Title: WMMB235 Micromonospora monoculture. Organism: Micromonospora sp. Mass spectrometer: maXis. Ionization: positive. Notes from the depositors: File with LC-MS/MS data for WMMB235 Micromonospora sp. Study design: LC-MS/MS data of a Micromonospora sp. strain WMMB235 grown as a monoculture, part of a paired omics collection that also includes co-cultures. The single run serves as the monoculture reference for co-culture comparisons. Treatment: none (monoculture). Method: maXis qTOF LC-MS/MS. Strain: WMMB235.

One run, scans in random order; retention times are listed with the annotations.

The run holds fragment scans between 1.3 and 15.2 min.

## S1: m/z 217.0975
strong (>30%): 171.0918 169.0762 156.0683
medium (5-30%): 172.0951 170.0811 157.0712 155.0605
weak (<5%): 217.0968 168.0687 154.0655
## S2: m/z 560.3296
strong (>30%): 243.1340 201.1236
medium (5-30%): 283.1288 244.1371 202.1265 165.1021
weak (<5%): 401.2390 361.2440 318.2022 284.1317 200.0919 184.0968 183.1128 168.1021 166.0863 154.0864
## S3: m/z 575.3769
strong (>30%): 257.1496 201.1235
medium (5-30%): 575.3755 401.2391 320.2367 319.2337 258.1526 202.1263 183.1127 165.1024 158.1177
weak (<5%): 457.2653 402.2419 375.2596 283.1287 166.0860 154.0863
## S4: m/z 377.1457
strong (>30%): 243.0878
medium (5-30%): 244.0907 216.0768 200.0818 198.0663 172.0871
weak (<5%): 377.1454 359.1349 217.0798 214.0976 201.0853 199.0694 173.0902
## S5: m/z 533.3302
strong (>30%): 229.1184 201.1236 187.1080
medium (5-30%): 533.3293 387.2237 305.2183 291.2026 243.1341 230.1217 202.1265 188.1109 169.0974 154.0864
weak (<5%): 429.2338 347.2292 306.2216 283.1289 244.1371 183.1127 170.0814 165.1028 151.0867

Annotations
S1 (217.0975): Likely formula C12H12N2O2 ([M+H]+, ion C12H13N2O2+). Eluted at 3.5 min.
Possible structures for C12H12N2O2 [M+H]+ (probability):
O=C(O)C1CCC2=Nc3ccccc3CN21 (20%)
O=C(O)C1CCCn2c1nc1ccccc12 (6%)
O=C(O)Cc1nc2cccc3c2n1CCC3 (3%)
not listed (71%)
S2 (560.3296): Likely formula C25H45N5O9 ([M+H]+, ion C25H46N5O9+). (p = 0.96). Eluted at 5.8 min.
Possible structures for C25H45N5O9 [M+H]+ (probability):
CC(=O)N(O)CCCCCNC(=O)CCC(=O)N(O)CCCCCNC(=O)CCC(=O)N(O)CCCCC=O (in silico) (9%)
CC(=O)N(O)CCCCCNC(=O)CCC(=O)N(O)CCCCCNC(=O)CCC(=O)NC(C(=O)O)C(C)C (in silico) (3%)
not listed (88%)
S3 (575.3769): Likely formula C26H50N6O8 ([M+H]+, ion C26H51N6O8+). Eluted at 4.6 min.
Possible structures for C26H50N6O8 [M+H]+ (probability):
CCC(=O)N(O)CCCCCNC(=O)CCC(=O)N(O)CCCCCNC(=O)CCC(=O)N(O)CCCCCN (48%)
CC(=O)N(O)CCCCCCNC(=O)CCC(=O)N(O)CCCCCNC(=O)CCC(=O)N(O)CCCCCN (in silico) (4%)
not listed (48%)
S4 (377.1457): Best structure, with high confidence: Riboflavin, Cc1cc2nc3c(=O)[nH]c(=O)nc-3n(CC(O)C(O)C(O)CO)c2cc1C (C17H20N4O6, [M+H]+). Eluted at 4.2 min.
Possible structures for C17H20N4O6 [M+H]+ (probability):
Riboflavin, Cc1cc2nc3c(=O)[nH]c(=O)nc-3n(CC(O)C(O)C(O)CO)c2cc1C (95%)
not listed (5%)
S5 (533.3302): Likely formula C23H44N6O8 ([M+H]+, ion C23H45N6O8+). (p = 1.00). Eluted at 3.3 min.
